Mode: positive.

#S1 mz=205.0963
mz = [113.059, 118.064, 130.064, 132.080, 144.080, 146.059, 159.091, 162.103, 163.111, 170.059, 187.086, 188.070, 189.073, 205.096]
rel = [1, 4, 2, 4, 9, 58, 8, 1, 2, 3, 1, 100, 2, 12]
ion = ["", "C8H8N+ (loss of C3H5NO2)", "C9H8N+ (loss of C2H5NO2)", "C9H10N+ (loss of C2H3NO2)", "C10H10N+ (loss of CH3NO2)", "C9H8NO+ (loss of C2H5NO)", "C10H11N2+ (loss of CH2O2)", "", "", "C11H8NO+ (loss of H2O + NH3)", "", "C11H10NO2+ (loss of NH3)", "", "C11H13N2O2+ (precursor)"]
ID: Tryptophan, C11H12N2O2, [M+H]+, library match (level 2). SMILES NC(Cc1c[nH]c2ccccc12)C(=O)O Alternative with the same formula: O=C(O)CNCc1c[nH]c2ccccc12. (Indoles and derivatives). tR 147 s.

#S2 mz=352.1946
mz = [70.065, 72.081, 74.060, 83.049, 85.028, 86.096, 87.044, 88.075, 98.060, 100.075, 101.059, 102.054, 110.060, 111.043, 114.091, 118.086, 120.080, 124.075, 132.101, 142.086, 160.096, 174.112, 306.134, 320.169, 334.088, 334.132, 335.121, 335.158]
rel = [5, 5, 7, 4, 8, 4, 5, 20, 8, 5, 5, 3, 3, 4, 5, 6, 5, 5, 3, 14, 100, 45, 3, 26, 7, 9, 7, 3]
ion = ["C4H8N+", "C4H10N+", "C3H8NO+", "C5H7O+", "C4H5O2+", "", "C4H7O2+", "C4H10NO+", "C5H8NO+", "C5H10NO+", "C5H9O2+", "", "", "C6H7O2+", "C6H12NO+", "C5H12NO2+", "C8H10N+", "C7H10NO+", "", "C7H12NO2+", "C7H14NO3+", "C8H16NO3+", "", "C14H26NO7+ (loss of CH4O)", "", "", "", ""]
ID: Ion C15H30NO8+, likely [M+H]+ of C15H29NO8; structure open. Likely class: Organooxygen compounds. tR 149 s.

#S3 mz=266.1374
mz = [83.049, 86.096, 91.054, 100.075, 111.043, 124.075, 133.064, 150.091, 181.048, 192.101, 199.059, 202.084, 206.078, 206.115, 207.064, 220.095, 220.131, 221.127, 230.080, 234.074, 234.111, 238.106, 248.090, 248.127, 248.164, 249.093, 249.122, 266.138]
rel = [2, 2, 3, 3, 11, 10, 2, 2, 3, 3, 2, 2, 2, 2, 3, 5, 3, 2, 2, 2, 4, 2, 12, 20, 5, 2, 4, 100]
ion = ["C5H7O+", "C5H12N+", "C7H7+", "C5H10NO+", "C6H7O2+", "C7H10NO+", "C9H9O+", "C9H12NO+", "C9H9O4+ (loss of C5H11N)", "C11H14NO2+ (loss of C3H6O2)", "", "C12H12NO2+ (loss of C2H8O2)", "", "", "C11H11O4+ (loss of C3H9N)", "C12H14NO3+ (loss of C2H6O)", "C13H18NO2+ (loss of CH2O2)", "", "", "", "C13H16NO3+ (loss of CH4O)", "C12H16NO4+ (loss of C2H4)", "", "C14H18NO3+ (loss of H2O)", "", "", "", "C14H20NO4+ (precursor)"]
ID: Ion formula C14H20NO4+; adduct and structure open. tR 149 s.

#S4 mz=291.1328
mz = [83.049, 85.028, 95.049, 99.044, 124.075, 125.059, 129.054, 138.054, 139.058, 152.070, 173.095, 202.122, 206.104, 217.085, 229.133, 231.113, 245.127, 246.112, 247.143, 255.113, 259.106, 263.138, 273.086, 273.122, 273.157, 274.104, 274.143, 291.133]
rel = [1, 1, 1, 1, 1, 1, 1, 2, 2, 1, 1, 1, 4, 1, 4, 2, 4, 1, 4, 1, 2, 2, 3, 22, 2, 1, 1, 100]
ion = ["C5H7O+", "C4H5O2+", "C6H7O+", "C5H7O2+", "C7H10NO+", "C7H9O2+", "C6H9O3+", "C7H8NO2+", "", "C8H10NO2+", "C12H13O+", "C13H16NO+ (loss of C2H3NO3)", "C11H14N2O2+•", "C13H13O3+ (loss of C2H6N2O)", "C14H17N2O+ (loss of CH2O3)", "", "C14H17N2O2+ (loss of CH2O2)", "C14H16NO3+ (loss of CH3NO)", "C14H19N2O2+ (loss of CO2)", "", "C14H15N2O3+ (loss of CH4O)", "C14H19N2O3+ (loss of CO)", "", "C15H17N2O3+ (loss of H2O)", "", "", "", "C15H19N2O4+ (precursor)"]
ID: Ion formula C15H19N2O4+; adduct and structure open. tR 149 s.

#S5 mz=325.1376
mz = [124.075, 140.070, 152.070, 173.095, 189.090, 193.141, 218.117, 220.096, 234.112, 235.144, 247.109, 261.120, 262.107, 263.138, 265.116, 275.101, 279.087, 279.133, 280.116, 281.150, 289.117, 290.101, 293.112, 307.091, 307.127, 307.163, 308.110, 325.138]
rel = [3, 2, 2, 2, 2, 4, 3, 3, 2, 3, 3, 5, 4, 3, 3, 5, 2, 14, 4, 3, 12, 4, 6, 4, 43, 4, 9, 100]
ion = ["C7H10NO+", "C7H10NO2+", "C8H10NO2+", "C12H13O+", "C12H13O2+", "", "C13H16NO2+", "C12H14NO3+", "C13H16NO3+ (loss of C2H5NO3)", "C13H19N2O2+ (loss of C2H2O4)", "", "", "C14H16NO4+ (loss of CH5NO2)", "C14H19N2O3+ (loss of CH2O3)", "C13H17N2O4+ (loss of C2H4O2)", "C14H15N2O4+ (loss of CH6O2)", "", "C14H19N2O4+ (loss of CH2O2)", "C14H18NO5+ (loss of CH3NO)", "", "C15H17N2O4+ (loss of 2 H2O)", "C15H16NO5+ (loss of H2O + NH3)", "C14H17N2O5+ (loss of CH4O)", "", "C15H19N2O5+ (loss of H2O)", "", "", "C15H21N2O6+ (precursor)"]
ID: Ion formula C15H21N2O6+; adduct and structure open. tR 149 s.

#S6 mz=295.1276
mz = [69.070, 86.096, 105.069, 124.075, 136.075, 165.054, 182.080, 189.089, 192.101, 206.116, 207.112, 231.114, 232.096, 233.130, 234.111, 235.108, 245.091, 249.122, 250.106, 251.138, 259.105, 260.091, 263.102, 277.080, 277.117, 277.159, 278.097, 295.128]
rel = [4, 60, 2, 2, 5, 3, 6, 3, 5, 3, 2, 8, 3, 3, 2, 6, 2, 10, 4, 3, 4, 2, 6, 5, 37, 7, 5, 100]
ion = ["C5H9+", "C5H12N+", "", "", "C8H10NO+", "C9H9O3+", "C9H12NO3+", "C12H13O2+", "C11H14NO2+", "C12H16NO2+ (loss of C2H3NO3)", "", "", "C13H14NO3+ (loss of CH5NO2)", "", "", "", "", "C13H17N2O3+ (loss of CH2O2)", "C13H16NO4+ (loss of CH3NO)", "C13H19N2O3+ (loss of CO2)", "", "", "C13H15N2O4+ (loss of CH4O)", "", "C14H17N2O4+ (loss of H2O)", "", "", "C14H19N2O5+ (precursor)"]
ID: Ion formula C14H19N2O5+; adduct and structure open. tR 149 s.

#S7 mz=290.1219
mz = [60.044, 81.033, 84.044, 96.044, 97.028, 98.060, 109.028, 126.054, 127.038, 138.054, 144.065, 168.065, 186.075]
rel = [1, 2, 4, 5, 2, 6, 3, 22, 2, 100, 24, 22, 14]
ion = ["", "", "", "C5H6NO+", "", "C5H8NO+", "", "C6H8NO2+", "", "C7H8NO2+", "C6H10NO3+", "C8H10NO3+", "C8H12NO4+"]
ID: Ion formula C12H20NO7+; adduct and structure open. Likely class: Organooxygen compounds. tR 151 s.

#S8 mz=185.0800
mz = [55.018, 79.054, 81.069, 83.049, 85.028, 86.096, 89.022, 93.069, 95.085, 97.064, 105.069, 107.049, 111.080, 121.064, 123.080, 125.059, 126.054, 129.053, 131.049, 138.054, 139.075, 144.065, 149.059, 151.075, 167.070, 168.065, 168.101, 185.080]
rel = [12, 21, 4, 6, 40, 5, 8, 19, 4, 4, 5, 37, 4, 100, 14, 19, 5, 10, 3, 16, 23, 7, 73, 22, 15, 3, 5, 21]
ion = ["C3H3O+", "C6H7+", "", "C5H7O+", "C4H5O2+", "", "", "C7H9+ (loss of C2H4O4)", "", "C6H9O+ (loss of C3H4O3)", "C8H9+ (loss of CH4O4)", "C7H7O+ (loss of C2H6O3)", "C7H11O+ (loss of C2H2O3)", "C8H9O+ (loss of CH2O2 + H2O)", "C8H11O+ (loss of CH2O3)", "C7H9O2+ (loss of C2H4O2)", "", "", "", "", "C8H11O2+ (loss of CH2O2)", "", "C9H9O2+ (loss of 2 H2O)", "", "C9H11O3+ (loss of H2O)", "", "", "C9H13O4+ (precursor)"]
ID: Ion formula C9H13O4+; adduct and structure open. tR 152 s.

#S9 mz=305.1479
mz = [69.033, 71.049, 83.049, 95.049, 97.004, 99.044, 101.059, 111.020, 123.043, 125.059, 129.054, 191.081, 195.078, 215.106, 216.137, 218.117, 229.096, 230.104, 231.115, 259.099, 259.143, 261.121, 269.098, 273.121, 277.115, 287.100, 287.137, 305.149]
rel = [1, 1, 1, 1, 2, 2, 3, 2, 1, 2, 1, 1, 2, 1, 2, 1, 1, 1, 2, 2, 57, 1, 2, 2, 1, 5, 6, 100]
ion = ["", "", "", "", "", "", "C5H9O2+", "", "", "", "", "", "", "", "", "", "", "", "", "", "C15H19N2O2+ (loss of CH2O2)", "", "", "", "", "", "C16H19N2O3+ (loss of H2O)", "C16H21N2O4+ (precursor)"]
ID: Tentative composition C16H21N2O4+. This ion alone may not settle the call. tR 153 s.

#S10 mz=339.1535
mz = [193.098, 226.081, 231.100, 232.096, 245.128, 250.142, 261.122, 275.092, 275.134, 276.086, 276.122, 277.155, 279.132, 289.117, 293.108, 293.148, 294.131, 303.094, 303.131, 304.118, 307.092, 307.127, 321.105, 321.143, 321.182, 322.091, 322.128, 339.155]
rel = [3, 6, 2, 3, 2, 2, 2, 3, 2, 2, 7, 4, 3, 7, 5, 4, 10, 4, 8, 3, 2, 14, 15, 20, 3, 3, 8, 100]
ion = ["", "C11H14O5+•", "C14H15O3+", "C13H14NO3+", "C14H17N2O2+ (loss of C2H6O4)", "C14H20NO3+ (loss of C2H3NO3)", "C14H17N2O3+ (loss of C2H6O3)", "", "", "", "C15H18NO4+ (loss of CH5NO2)", "", "C14H19N2O4+ (loss of C2H4O2)", "C15H17N2O4+ (loss of CH6O2)", "", "C15H21N2O4+ (loss of CH2O2)", "C15H20NO5+ (loss of CH3NO)", "", "", "", "", "C15H19N2O5+ (loss of CH4O)", "", "C16H21N2O5+ (loss of H2O)", "", "", "C16H20NO6+ (loss of NH3)", "C16H23N2O6+ (precursor)"]
ID: Ion formula C16H23N2O6+; adduct and structure open. tR 155 s.
Candidates for C16H22N2O6 [M+H]+, with the chance of each: Pyriferine b, C=C1CCC(OC)C(=O)C1=C(O)C1(C)NC(=O)CCC(N)C(=O)O1 (0.10); other (0.90)

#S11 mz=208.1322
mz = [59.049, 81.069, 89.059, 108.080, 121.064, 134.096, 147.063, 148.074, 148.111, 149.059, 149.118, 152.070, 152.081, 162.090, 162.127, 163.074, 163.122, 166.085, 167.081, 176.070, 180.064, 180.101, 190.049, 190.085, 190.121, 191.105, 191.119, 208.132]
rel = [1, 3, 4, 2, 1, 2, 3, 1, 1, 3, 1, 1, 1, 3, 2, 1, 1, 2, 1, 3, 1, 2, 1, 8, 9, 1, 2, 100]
ion = ["C3H7O+", "C6H9+", "", "C7H10N+", "C8H9O+ (loss of C4H9NO)", "C9H12N+ (loss of C3H6O2)", "", "C9H10NO+ (loss of C3H8O)", "C10H14N+ (loss of C2H4O2)", "C9H9O2+ (loss of C3H9N)", "C10H15N+•", "C8H10NO2+ (loss of C4H8)", "", "C10H12NO+ (loss of C2H6O)", "C11H16N+ (loss of CH2O2)", "C10H11O2+ (loss of C2H7N)", "", "C9H12NO2+ (loss of C3H6)", "", "", "", "C10H14NO2+ (loss of C2H4)", "", "", "C12H16NO+ (loss of H2O)", "C12H15O2+ (loss of NH3)", "", "C12H18NO2+ (precursor)"]
ID: Ion formula C12H18NO2+; adduct and structure open. tR 155 s.

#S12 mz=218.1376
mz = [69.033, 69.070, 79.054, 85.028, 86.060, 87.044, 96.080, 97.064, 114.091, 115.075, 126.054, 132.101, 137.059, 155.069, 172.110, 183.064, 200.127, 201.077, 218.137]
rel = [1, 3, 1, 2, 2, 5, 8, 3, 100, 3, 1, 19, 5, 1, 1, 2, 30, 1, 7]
ion = ["", "", "", "", "", "C4H7O2+", "C6H10N+", "", "C6H12NO+", "", "", "C6H14NO2+ (loss of C4H6O2)", "C8H9O2+ (loss of C2H11NO2)", "", "", "", "C10H18NO3+ (loss of H2O)", "", "C10H20NO4+ (precursor)"]
ID: Ion formula C10H20NO4+; adduct and structure open. tR 155 s.

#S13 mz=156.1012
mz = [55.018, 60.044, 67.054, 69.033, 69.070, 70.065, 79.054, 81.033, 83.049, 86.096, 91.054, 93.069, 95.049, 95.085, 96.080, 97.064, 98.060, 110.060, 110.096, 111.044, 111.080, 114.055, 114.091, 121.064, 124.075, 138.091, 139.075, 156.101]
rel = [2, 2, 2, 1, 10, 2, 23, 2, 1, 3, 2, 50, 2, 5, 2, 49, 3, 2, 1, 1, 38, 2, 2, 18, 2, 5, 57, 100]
ion = ["", "", "C5H7+ (loss of C3H7NO2)", "", "C5H9+ (loss of C3H5NO2)", "", "C6H7+ (loss of C2H7NO2)", "", "", "C5H12N+ (loss of C3H2O2)", "", "C7H9+ (loss of CH5NO2)", "", "C7H11+ (loss of CH3NO2)", "", "C6H9O+ (loss of C2H5NO)", "C5H8NO+ (loss of C3H6O)", "", "", "", "C7H11O+ (loss of CH3NO)", "", "", "C8H9O+ (loss of H2O + NH3)", "C7H10NO+ (loss of CH4O)", "C8H12NO+ (loss of H2O)", "C8H11O2+ (loss of NH3)", "C8H14NO2+ (precursor)"]
ID: Ion formula C8H14NO2+; adduct and structure open. tR 156 s.

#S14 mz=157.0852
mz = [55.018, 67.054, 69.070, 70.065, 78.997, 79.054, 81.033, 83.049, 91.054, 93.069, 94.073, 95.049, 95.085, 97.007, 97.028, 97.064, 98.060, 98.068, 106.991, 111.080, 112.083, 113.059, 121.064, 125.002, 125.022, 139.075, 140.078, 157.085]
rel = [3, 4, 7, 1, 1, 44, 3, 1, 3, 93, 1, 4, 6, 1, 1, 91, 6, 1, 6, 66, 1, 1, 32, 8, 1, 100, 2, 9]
ion = ["", "", "C5H9+ (loss of C3H4O3)", "", "", "C6H7+ (loss of C2H6O3)", "", "", "", "C7H9+ (loss of CH2O2 + H2O)", "", "", "C7H11+ (loss of CH2O3)", "", "", "C6H9O+ (loss of C2H4O2)", "", "", "", "C7H11O+ (loss of CH2O2)", "", "", "C8H9O+ (loss of 2 H2O)", "", "", "C8H11O2+ (loss of H2O)", "", "C8H13O3+ (precursor)"]
ID: Ion formula C8H13O3+; adduct and structure open. tR 156 s.

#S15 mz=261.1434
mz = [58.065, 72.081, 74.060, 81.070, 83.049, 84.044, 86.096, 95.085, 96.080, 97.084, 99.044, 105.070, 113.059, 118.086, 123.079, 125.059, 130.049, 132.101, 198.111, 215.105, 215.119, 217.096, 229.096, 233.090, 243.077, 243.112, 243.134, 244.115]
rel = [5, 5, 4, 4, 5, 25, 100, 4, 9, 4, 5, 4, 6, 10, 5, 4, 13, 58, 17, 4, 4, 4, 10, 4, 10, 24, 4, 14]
ion = ["C3H8N+", "C4H10N+", "C3H8NO+", "", "C5H7O+", "C4H6NO+", "C5H12N+", "", "C6H10N+", "", "C5H7O2+", "", "C6H9O2+", "C5H12NO2+", "C8H11O+", "", "C5H8NO3+", "C6H14NO2+", "C10H16NO3+ (loss of CH5NO2)", "", "", "", "", "", "", "", "", ""]
ID: Ion C11H21N2O5+, likely [M+H]+ of C11H20N2O5; structure open. Likely class: Carboxylic acids and derivatives. tR 157 s.
Candidates for C11H20N2O5 [M+H]+, with the chance of each: gamma-Glutamylleucine, CC(C)CC(NC(=O)CCC(N)C(=O)O)C(=O)O (0.30); gamma-Glu-Ile, CCC(C)C(NC(=O)CCC(N)C(=O)O)C(=O)O (0.11); other (0.59)

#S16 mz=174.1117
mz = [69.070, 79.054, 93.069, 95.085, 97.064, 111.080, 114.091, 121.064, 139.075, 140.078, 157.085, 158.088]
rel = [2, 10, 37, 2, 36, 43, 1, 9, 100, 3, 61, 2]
ion = ["C5H9+", "C6H7+ (loss of C2H9NO3)", "", "", "C6H9O+ (loss of C2H7NO2)", "C7H11O+ (loss of CH5NO2)", "", "C8H9O+ (loss of 2 H2O + NH3)", "C8H11O2+ (loss of H2O + NH3)", "", "C8H13O3+ (loss of NH3)", ""]
ID: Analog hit: gamma-Octanolactone | CCCCC1CCC(=O)O1 | [M+NH4]+ | delta +13.9793 | +O -H2. Ion C8H16NO3+, neutral C8H12O3. Most simply CH2 oxidized to a carbonyl, position undetermined. Treat the relationship as a lead only. tR 157 s.

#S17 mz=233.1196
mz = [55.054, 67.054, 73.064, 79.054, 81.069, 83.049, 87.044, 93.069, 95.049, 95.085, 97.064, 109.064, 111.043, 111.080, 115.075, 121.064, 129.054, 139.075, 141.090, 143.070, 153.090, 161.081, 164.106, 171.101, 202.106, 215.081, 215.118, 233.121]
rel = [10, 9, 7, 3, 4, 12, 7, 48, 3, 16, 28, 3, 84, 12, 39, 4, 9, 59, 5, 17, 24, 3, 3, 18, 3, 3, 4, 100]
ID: Unknown. tR 158 s.

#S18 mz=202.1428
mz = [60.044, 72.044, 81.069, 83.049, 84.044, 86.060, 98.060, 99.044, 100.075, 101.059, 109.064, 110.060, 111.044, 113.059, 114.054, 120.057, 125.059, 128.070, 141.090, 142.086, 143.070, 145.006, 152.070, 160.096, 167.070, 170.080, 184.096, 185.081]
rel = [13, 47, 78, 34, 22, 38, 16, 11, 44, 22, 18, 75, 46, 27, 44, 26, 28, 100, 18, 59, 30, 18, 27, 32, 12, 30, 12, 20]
ion = ["C2H6NO+", "C3H6NO+", "C6H9+", "C5H7O+", "C4H6NO+", "C4H8NO+", "C5H8NO+", "C5H7O2+", "C5H10NO+", "C5H9O2+", "C7H9O+ (loss of C3H11NO2)", "C6H8NO+ (loss of C4H12O2)", "C6H7O2+ (loss of C4H13NO)", "C6H9O2+ (loss of C4H11NO)", "C5H8NO2+ (loss of C5H12O)", "C8H8O+•", "C7H9O2+ (loss of C3H11NO)", "C6H10NO2+ (loss of C4H10O)", "C8H13O2+ (loss of C2H7NO)", "C7H12NO2+ (loss of C3H8O)", "C7H11O3+ (loss of C3H9N)", "", "", "C7H14NO3+ (loss of C3H6)", "", "", "", ""]
ID: Ion C10H20NO3+, likely [M+H]+ of C10H19NO3; structure open. tR 159 s.

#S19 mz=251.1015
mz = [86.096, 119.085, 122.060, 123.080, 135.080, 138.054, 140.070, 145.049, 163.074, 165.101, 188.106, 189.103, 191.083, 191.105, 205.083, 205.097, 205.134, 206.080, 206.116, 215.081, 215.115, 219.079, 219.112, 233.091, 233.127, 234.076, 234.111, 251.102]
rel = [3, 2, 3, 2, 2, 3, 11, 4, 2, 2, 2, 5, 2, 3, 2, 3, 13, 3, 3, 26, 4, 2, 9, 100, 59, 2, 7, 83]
ion = ["", "", "", "", "", "", "C7H10NO2+", "", "", "", "", "", "", "", "", "", "", "", "", "C12H11N2O2+ (loss of 2 H2O)", "", "", "", "C12H13N2O3+ (loss of H2O)", "", "", "", "C12H15N2O4+ (precursor)"]
ID: Ion formula C12H15N2O4+; adduct and structure open. tR 160 s.

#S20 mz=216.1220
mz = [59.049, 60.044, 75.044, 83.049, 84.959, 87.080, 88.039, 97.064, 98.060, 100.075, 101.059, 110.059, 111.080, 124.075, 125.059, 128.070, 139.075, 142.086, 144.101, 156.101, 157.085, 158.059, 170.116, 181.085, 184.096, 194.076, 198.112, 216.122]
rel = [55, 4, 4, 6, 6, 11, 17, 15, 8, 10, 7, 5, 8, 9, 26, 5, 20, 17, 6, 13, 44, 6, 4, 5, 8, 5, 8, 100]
ion = ["C3H7O+", "C2H6NO+", "C3H7O2+", "C5H7O+", "", "C5H11O+", "C3H6NO2+", "C6H9O+", "C5H8NO+", "C5H10NO+", "C5H9O2+", "C6H8NO+", "C7H11O+", "C7H10NO+ (loss of C3H8O3)", "C7H9O2+ (loss of C3H9NO2)", "C6H10NO2+ (loss of C4H8O2)", "C8H11O2+ (loss of C2H7NO2)", "C7H12NO2+ (loss of C3H6O2)", "C7H14NO2+ (loss of C3H4O2)", "C8H14NO2+ (loss of C2H4O2)", "C8H13O3+ (loss of C2H5NO)", "", "C9H16NO2+ (loss of CH2O2)", "C10H13O3+ (loss of H2O + NH3)", "C9H14NO3+ (loss of CH4O)", "", "C10H16NO3+ (loss of H2O)", "C10H18NO4+ (precursor)"]
ID: Ion C10H18NO4+, likely [M+H]+ of C10H17NO4; structure open. tR 162 s.

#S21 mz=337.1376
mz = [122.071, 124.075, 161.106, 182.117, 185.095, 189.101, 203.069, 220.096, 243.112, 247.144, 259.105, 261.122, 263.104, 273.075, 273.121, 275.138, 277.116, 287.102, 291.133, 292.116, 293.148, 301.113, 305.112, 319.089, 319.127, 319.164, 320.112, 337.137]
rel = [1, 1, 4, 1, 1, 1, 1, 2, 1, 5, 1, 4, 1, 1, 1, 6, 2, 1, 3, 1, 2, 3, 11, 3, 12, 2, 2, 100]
ion = ["", "C7H10NO+", "C10H13N2+", "C10H16NO2+", "C13H13O+", "C11H13N2O+", "C12H11O3+", "C12H14NO3+", "C14H15N2O2+ (loss of C2H6O4)", "C14H19N2O2+ (loss of C2H2O4)", "", "C14H17N2O3+ (loss of C2H4O3)", "", "C15H13O5+ (loss of CH8N2O)", "C15H17N2O3+ (loss of CH2O2 + H2O)", "C15H19N2O3+ (loss of CH2O3)", "C14H17N2O4+ (loss of C2H4O2)", "C15H15N2O4+ (loss of CH6O2)", "C15H19N2O4+ (loss of CH2O2)", "C15H18NO5+ (loss of CH3NO)", "C15H21N2O4+ (loss of CO2)", "", "C15H17N2O5+ (loss of CH4O)", "", "C16H19N2O5+ (loss of H2O)", "", "", "C16H21N2O6+ (precursor)"]
ID: Ion formula C16H21N2O6+; adduct and structure open. tR 164 s.

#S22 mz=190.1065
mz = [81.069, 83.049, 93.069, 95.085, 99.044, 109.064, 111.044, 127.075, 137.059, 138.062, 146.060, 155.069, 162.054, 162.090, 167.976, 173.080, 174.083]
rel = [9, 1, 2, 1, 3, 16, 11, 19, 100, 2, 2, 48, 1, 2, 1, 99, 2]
ion = ["C6H9+", "", "", "", "", "C7H9O+ (loss of CH7NO3)", "C6H7O2+ (loss of C2H9NO2)", "C7H11O2+ (loss of CH5NO2)", "C8H9O2+ (loss of 2 H2O + NH3)", "", "", "C8H11O3+ (loss of H2O + NH3)", "", "", "", "C8H13O4+ (loss of NH3)", ""]
ID: Ion formula C8H16NO4+; adduct and structure open. tR 165 s.

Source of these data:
Source given for the study: environmental samples
Method: laboratory 30
Extract: PPL solid-phase extraction
Material: algae extract 45% in marine DOM
Title: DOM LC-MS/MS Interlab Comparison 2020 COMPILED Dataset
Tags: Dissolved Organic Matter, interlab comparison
